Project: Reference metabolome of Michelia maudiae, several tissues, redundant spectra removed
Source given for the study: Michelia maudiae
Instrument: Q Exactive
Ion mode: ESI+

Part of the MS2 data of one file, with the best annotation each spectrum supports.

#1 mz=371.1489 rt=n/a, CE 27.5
STRONG, above 33% of base peak: m/z 137.060 [C8H9O2+] 149.096 [C10H13O+] 167.070 [C9H11O3+] 187.075 [C12H11O2+] 217.086 [C13H13O3+] 285.076 [C16H13O5+] 300.099 [C17H16O5+•] 353.138 [C21H21O5+] 371.149 [precursor]
MEDIUM, 8-33%: m/z 321.112 [C20H17O4+]
Interpretation: The ion is C21H23O6+.

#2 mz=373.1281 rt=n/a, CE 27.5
STRONG, above 33% of base peak: m/z 343.117 [C19H19O6+]
MEDIUM, 8-33%: m/z 111.044 [C6H7O2+] 139.039 [C7H7O3+] 167.070 [C9H11O3+] 237.091 [C16H13O2+] 239.071 [C15H11O3+] 265.086 [C17H13O3+] 297.112 [C18H17O4+] 299.091 325.106 [C19H17O5+]
Interpretation: The ion is C20H21O7+.

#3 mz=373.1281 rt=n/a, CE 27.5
STRONG, above 33% of base peak: m/z 343.117 [C19H19O6+]
MEDIUM, 8-33%: m/z 111.044 [C6H7O2+] 139.039 [C7H7O3+] 167.070 [C9H11O3+] 237.091 [C16H13O2+] 239.071 [C15H11O3+] 265.086 [C17H13O3+] 297.112 [C18H17O4+] 299.091 325.106 [C19H17O5+]
Interpretation: The ion is C20H21O7+.

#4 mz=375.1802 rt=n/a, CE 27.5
STRONG, above 33% of base peak: m/z 177.091 [C11H13O2+] 193.086 [C11H13O3+]
MEDIUM, 8-33%: m/z 105.070 [C8H9+] 133.065 [C9H9O+] 151.075 [C9H11O2+] 167.070 [C9H11O3+] 221.117 [C13H17O3+]
WEAK, below 8%: m/z 161.060 [C10H9O2+] 178.094 195.102 [C11H15O3+]
Interpretation: The ion is C21H27O6+.

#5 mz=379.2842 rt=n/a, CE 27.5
STRONG, above 33% of base peak: m/z 137.060 [C8H9O2+] 347.258 [C22H35O3+] 351.289 [C22H39O3+] 379.284 [precursor]
MEDIUM, 8-33%: m/z 57.071 [C4H9+] 69.071 [C5H9+] 81.071 [C6H9+] 93.070 [C7H9+] 95.086 [C7H11+] 107.086 [C8H11+]
Interpretation: The ion is C23H39O4+.

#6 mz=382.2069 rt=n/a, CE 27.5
STRONG, above 33% of base peak: m/z 167.107 [C10H15O2+] 203.128 [C10H19O4+]
MEDIUM, 8-33%: m/z 85.029 107.086 [C8H11+] 109.102 [C8H13+] 121.101 [C9H13+] 125.096 137.096 [C9H13O+] 139.112 [C9H15O+] 185.117 [C10H17O3+]
Interpretation: Level 3: related to the [M+NH4]+ ion of Deoxyloganic acid (Not validated), CC1CCC2C(C(=O)O)=COC(OC3OC(CO)C(O)C(O)C3O)C12, with +H4 (+4.0313 Da). So [M+NH4]+ of C16H28O9. The scaffold is a hypothesis.

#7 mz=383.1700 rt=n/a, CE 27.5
STRONG, above 33% of base peak: m/z 69.034 [C4H5O+] 71.050 [C4H7O+] 81.034 [C5H5O+] 85.029 [C4H5O2+] 91.055 [C7H7+] 93.070 [C7H9+] 105.070 [C8H9+] 107.086 [C8H11+] 173.096 [C12H13O+] 261.149 [C16H21O3+]
Interpretation: The ion is C19H27O8+.

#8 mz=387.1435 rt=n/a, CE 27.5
STRONG, above 33% of base peak: m/z 137.060 [C8H9O2+]
MEDIUM, 8-33%: m/z 122.036 167.070 [C9H11O3+] 181.049 [C9H9O4+] 357.133 [C20H21O6+] 387.144 [precursor]
WEAK, below 8%: m/z 143.049 151.039 [C8H7O3+] 173.060 191.070 [C11H11O3+]
Interpretation: The ion is C21H23O7+.

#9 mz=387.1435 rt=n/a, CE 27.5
STRONG, above 33% of base peak: m/z 137.060 [C8H9O2+] 387.144 [precursor]
MEDIUM, 8-33%: m/z 167.070 [C9H11O3+] 181.050 [C9H9O4+] 357.133 [C20H21O6+]
WEAK, below 8%: m/z 122.036 143.049 151.039 [C8H7O3+] 191.070 [C11H11O3+] 235.097
Interpretation: The ion is C21H23O7+.

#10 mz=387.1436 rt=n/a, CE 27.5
STRONG, above 33% of base peak: m/z 137.060 [C8H9O2+]
MEDIUM, 8-33%: m/z 167.070 [C9H11O3+] 181.049 [C9H9O4+] 357.133 [C20H21O6+] 387.144 [precursor]
WEAK, below 8%: m/z 122.036 145.065 151.039 [C8H7O3+] 173.060 191.070 [C11H11O3+]
Interpretation: The ion is C21H23O7+.

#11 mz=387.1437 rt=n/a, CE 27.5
STRONG, above 33% of base peak: m/z 137.060 [C8H9O2+] 387.144 [precursor]
MEDIUM, 8-33%: m/z 122.036 167.070 [C9H11O3+] 181.050 [C9H9O4+] 357.133 [C20H21O6+]
WEAK, below 8%: m/z 94.042 143.049 145.065 173.060
Interpretation: The ion is C21H23O7+.

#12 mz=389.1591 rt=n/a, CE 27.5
STRONG, above 33% of base peak: m/z 103.055 [C8H7+] 131.049 [C9H7O+] 163.075 [C10H11O2+]
WEAK, below 8%: m/z 58.066 86.097 89.060 132.053 137.060 161.060 167.070
Interpretation: Tentative composition C21H25O7+.

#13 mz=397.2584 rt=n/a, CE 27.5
STRONG, above 33% of base peak: m/z 55.055 [C4H7+] 67.055 [C5H7+] 69.034 [C4H5O+] 69.071 [C5H9+] 81.034 [C5H5O+] 81.071 [C6H9+] 93.070 [C7H9+] 95.086 [C7H11+] 109.029 [C6H5O2+] 127.039 [C6H7O3+]
Interpretation: The ion is C22H37O6+.

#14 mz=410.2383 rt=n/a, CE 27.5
STRONG, above 33% of base peak: m/z 70.066 [C4H8N+] 81.071 [C6H9+] 88.076 [C4H10NO+] 212.165 [C12H22NO2+] 230.175 [C12H24NO3+] 248.186 [C12H26NO4+] 410.238 [precursor]
MEDIUM, 8-33%: m/z 85.029 [C4H5O2+] 151.112 [C10H15O+] 169.122 [C10H17O2+]
Interpretation: The ion is C18H36NO9+. Likely class: Fatty Acyls.

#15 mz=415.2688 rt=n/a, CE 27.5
STRONG, above 33% of base peak: m/z 55.055 [C4H7+] 67.055 [C5H7+] 69.071 [C5H9+] 81.034 [C5H5O+] 81.071 [C6H9+] 83.086 [C6H11+] 95.086 [C7H11+] 97.102 [C7H13+] 127.039 [C6H7O3+] 135.117 [C10H15+]
Interpretation: The ion is C22H39O7+.

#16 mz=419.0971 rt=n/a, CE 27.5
STRONG, above 33% of base peak: m/z 287.055 [C15H11O6+]
MEDIUM, 8-33%: m/z 73.029 [C3H5O2+]
WEAK, below 8%: m/z 61.029 121.029 [C7H5O2+] 153.018 [C7H5O4+] 288.058
Interpretation: Putatively Kaempferol-3-O-arabinoside (C20H18O10, [M+H]+): C1(O)C(Oc2c(-c3ccc(O)cc3)oc3cc(O)cc(O)c3c2=O)OCC(O)C1O A positional isomer or stereoisomer could give the same spectrum.

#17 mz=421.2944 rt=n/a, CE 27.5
STRONG, above 33% of base peak: m/z 57.071 [C4H9+] 347.258 [C22H35O3+] 421.295 [precursor]
MEDIUM, 8-33%: m/z 67.055 [C5H7+] 81.071 [C6H9+] 85.065 [C5H9O+] 95.086 [C7H11+] 135.080 [C9H11O+] 137.060 [C8H9O2+] 365.269 [C22H37O4+]
Interpretation: The ion is C25H41O5+.

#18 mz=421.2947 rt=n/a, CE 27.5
STRONG, above 33% of base peak: m/z 81.071 [C6H9+] 305.247 [C20H33O2+] 347.258 [C22H35O3+] 421.294 [precursor]
MEDIUM, 8-33%: m/z 67.055 [C5H7+] 69.071 [C5H9+] 93.070 [C7H9+] 95.086 [C7H11+] 107.086 [C8H11+] 319.263 [C21H35O2+]
Interpretation: The ion is C25H41O5+.

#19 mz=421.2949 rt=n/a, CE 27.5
STRONG, above 33% of base peak: m/z 347.258 [C22H35O3+] 421.296 [precursor]
MEDIUM, 8-33%: m/z 57.071 [C4H9+] 81.071 [C6H9+] 85.065 [C5H9O+] 107.086 [C8H11+] 109.065 [C7H9O+] 135.080 [C9H11O+] 137.060 [C8H9O2+] 365.269 [C22H37O4+]
Interpretation: The ion is C25H41O5+.

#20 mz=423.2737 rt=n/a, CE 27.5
STRONG, above 33% of base peak: m/z 67.055 [C5H7+] 79.055 [C6H7+] 81.070 [C6H9+] 93.070 [C7H9+] 95.086 [C7H11+] 97.029 [C5H5O2+] 107.086 [C8H11+] 123.081 [C8H11O+] 179.143 [C12H19O+] 331.263 [C22H35O2+]
Interpretation: The ion is C24H39O6+.

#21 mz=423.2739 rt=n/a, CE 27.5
STRONG, above 33% of base peak: m/z 67.055 [C5H7+] 79.055 [C6H7+] 81.071 [C6H9+] 91.055 [C7H7+] 93.070 [C7H9+] 95.086 [C7H11+] 107.086 [C8H11+] 109.102 [C8H13+]
MEDIUM, 8-33%: m/z 119.086 [C9H11+] 261.222 [C18H29O+]
Interpretation: The ion is C24H39O6+.

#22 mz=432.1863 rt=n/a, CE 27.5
STRONG, above 33% of base peak: m/z 60.045 [C2H6NO+] 167.070 [C9H11O3+] 177.055 [C10H9O3+] 209.081 [C11H13O4+] 210.113 [C11H16NO3+] 227.091 [C11H15O5+] 252.123 [C13H18NO4+]
MEDIUM, 8-33%: m/z 149.060 [C9H9O2+] 238.107 [C12H16NO4+] 253.107 [C13H17O5+]
Interpretation: The ion is C19H30NO10+.

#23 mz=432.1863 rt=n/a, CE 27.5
STRONG, above 33% of base peak: m/z 60.045 [C2H6NO+] 167.070 [C9H11O3+] 177.055 [C10H9O3+] 209.081 [C11H13O4+] 210.113 [C11H16NO3+] 227.091 [C11H15O5+] 252.123 [C13H18NO4+]
MEDIUM, 8-33%: m/z 149.060 [C9H9O2+] 238.107 [C12H16NO4+] 253.107 [C13H17O5+]
Interpretation: The ion is C19H30NO10+.

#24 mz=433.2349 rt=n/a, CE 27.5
STRONG, above 33% of base peak: m/z 67.055 [C5H7+] 81.071 [C6H9+] 95.086 [C7H11+] 98.985 [H4O4P+] 261.222 [C18H29O+] 335.258 [C21H35O3+]
MEDIUM, 8-33%: m/z 79.055 [C6H7+] 93.070 [C7H9+] 107.086 [C8H11+] 109.102 [C8H13+]
Interpretation: C21H38O7P+; most likely C21H37O7P as [M+H]+. No structure assigned. Likely class: Glycerophospholipids.

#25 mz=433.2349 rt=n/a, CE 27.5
STRONG, above 33% of base peak: m/z 67.055 [C5H7+] 81.071 [C6H9+] 93.070 [C7H9+] 95.086 [C7H11+] 98.985 [H4O4P+] 261.221 [C18H29O+] 335.258 [C21H35O3+]
MEDIUM, 8-33%: m/z 79.055 [C6H7+] 107.086 [C8H11+] 243.211 [C18H27+]
Interpretation: C21H38O7P+; most likely C21H37O7P as [M+H]+. No structure assigned. Likely class: Glycerophospholipids.

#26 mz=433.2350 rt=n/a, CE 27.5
STRONG, above 33% of base peak: m/z 67.055 [C5H7+] 81.071 [C6H9+] 95.086 [C7H11+] 98.985 [H4O4P+] 261.221 [C18H29O+] 335.258 [C21H35O3+]
MEDIUM, 8-33%: m/z 79.055 [C6H7+] 93.070 [C7H9+] 107.086 [C8H11+] 109.102 [C8H13+]
Interpretation: C21H38O7P+; most likely C21H37O7P as [M+H]+. No structure assigned. Likely class: Glycerophospholipids.

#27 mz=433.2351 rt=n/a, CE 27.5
STRONG, above 33% of base peak: m/z 67.055 [C5H7+] 81.071 [C6H9+] 93.070 [C7H9+] 95.086 [C7H11+] 98.985 [H4O4P+] 261.221 [C18H29O+] 335.258 [C21H35O3+]
MEDIUM, 8-33%: m/z 79.055 [C6H7+] 107.086 [C8H11+] 121.101 [C9H13+]
Interpretation: C21H38O7P+; most likely C21H37O7P as [M+H]+. No structure assigned. Likely class: Glycerophospholipids.

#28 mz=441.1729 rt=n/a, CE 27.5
STRONG, above 33% of base peak: m/z 289.053 [C9H14NaO9+] 441.173 [precursor]
WEAK, below 8%: m/z 95.086 203.053 245.063 [C8H14NaO7+] 397.183 [C18H30NaO8+] 423.162 [C19H28NaO9+]
Interpretation: C19H30NaO10+; most likely C19H30O10 as [M+Na]+. No structure assigned.
Possible structures for C19H30O10 [M+Na]+ (probability): 13% CC(C)C1=CC(OC2OC(COC(=O)CC(=O)O)C(O)C(O)C2O)C(C)(O)CC1; 3% C=CC(C)(CCC=C(C)CO)OC1OC(COC(=O)CC(=O)O)C(O)C(O)C1O (in silico); 84% something else

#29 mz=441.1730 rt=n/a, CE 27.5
STRONG, above 33% of base peak: m/z 441.173 [precursor]
MEDIUM, 8-33%: m/z 289.053 [C9H14NaO9+] 397.184 [C18H30NaO8+]
WEAK, below 8%: m/z 93.070 [C7H9+] 193.120 [C10H18NaO2+] 203.053 [C6H12NaO6+] 227.053 [C8H12NaO6+] 245.063 [C8H14NaO7+] 271.042 [C9H12NaO8+] 423.162
Interpretation: C19H30NaO10+; most likely C19H30O10 as [M+Na]+. No structure assigned.
Possible structures for C19H30O10 [M+Na]+ (probability): 12% CC(C)C1=CC(OC2OC(COC(=O)CC(=O)O)C(O)C(O)C2O)C(C)(O)CC1; 8% C=CC(C)(O)CCC=C(C)COC1OC(COC(=O)CC(=O)O)C(O)C(O)C1O (in silico); 80% something else

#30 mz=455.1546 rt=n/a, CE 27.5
STRONG, above 33% of base peak: m/z 71.050 [C4H7O+] 85.029 [C4H5O2+] 147.044 [C9H7O2+]
MEDIUM, 8-33%: m/z 91.055 [C7H7+] 119.049 [C8H7O+] 129.055 [C6H9O3+]
WEAK, below 8%: m/z 57.034 [C3H5O+] 93.070 207.138 [C13H19O2+] 309.097
Interpretation: The ion is C21H27O11+.

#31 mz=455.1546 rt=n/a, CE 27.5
STRONG, above 33% of base peak: m/z 71.050 [C4H7O+] 85.029 [C4H5O2+] 147.044 [C9H7O2+]
MEDIUM, 8-33%: m/z 119.049 [C8H7O+] 129.055 [C6H9O3+]
WEAK, below 8%: m/z 57.034 [C3H5O+] 91.055 [C7H7+] 147.064 309.096
Interpretation: The ion is C21H27O11+.

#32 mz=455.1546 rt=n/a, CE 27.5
STRONG, above 33% of base peak: m/z 147.044 [C9H7O2+]
MEDIUM, 8-33%: m/z 85.029 [C4H5O2+] 91.055 [C7H7+] 119.049 [C8H7O+]
WEAK, below 8%: m/z 71.050 [C4H7O+] 129.055
Interpretation: The ion is C21H27O11+.

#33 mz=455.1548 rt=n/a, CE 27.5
STRONG, above 33% of base peak: m/z 147.044 [C9H7O2+]
MEDIUM, 8-33%: m/z 85.029 [C4H5O2+] 91.055 [C7H7+] 119.049 [C8H7O+]
WEAK, below 8%: m/z 71.050 [C4H7O+] 129.055
Interpretation: The ion is C21H27O11+.

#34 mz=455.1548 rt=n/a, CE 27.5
STRONG, above 33% of base peak: m/z 147.044 [C9H7O2+]
MEDIUM, 8-33%: m/z 85.029 [C4H5O2+] 91.055 [C7H7+] 119.049 [C8H7O+]
WEAK, below 8%: m/z 71.050 [C4H7O+]
Interpretation: The ion is C21H27O11+.

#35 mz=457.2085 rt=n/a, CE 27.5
STRONG, above 33% of base peak: m/z 133.101 [C10H13+]
MEDIUM, 8-33%: m/z 85.029 [C4H5O2+] 95.086 [C7H11+] 173.133 [C13H17+] 191.143 [C13H19O+]
WEAK, below 8%: m/z 69.034 [C4H5O+] 97.065 [C6H9O+] 105.070 [C8H9+] 127.039 [C6H7O3+] 209.154 [C13H21O2+]
Interpretation: The ion is C22H33O10+.

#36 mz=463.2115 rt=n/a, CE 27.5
STRONG, above 33% of base peak: m/z 135.117 [C10H15+] 147.044 [C9H7O2+]
MEDIUM, 8-33%: m/z 91.055 [C7H7+] 93.070 [C7H9+] 107.086 [C8H11+] 119.049 [C8H7O+] 299.164 [C19H23O3+]
WEAK, below 8%: m/z 79.055 165.055
Interpretation: The ion is C28H31O6+.

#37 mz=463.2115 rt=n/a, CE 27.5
STRONG, above 33% of base peak: m/z 91.055 [C7H7+] 93.070 [C7H9+] 107.086 [C8H11+] 119.049 [C8H7O+] 123.117 [C9H15+] 135.117 [C10H15+] 147.044 [C9H7O2+]
MEDIUM, 8-33%: m/z 79.055 [C6H7+] 81.071 [C6H9+] 213.091 [C14H13O2+]
Interpretation: The ion is C28H31O6+.

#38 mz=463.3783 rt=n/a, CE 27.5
STRONG, above 33% of base peak: m/z 57.071 [C4H9+] 127.076 [C7H11O2+] 139.075 [C8H11O2+] 445.368 [C29H49O3+] 463.378 [precursor]
MEDIUM, 8-33%: m/z 69.071 [C5H9+] 71.086 [C5H11+] 81.071 [C6H9+] 85.102 [C6H13+] 417.373 [C28H49O2+]
Interpretation: The ion is C29H51O4+.
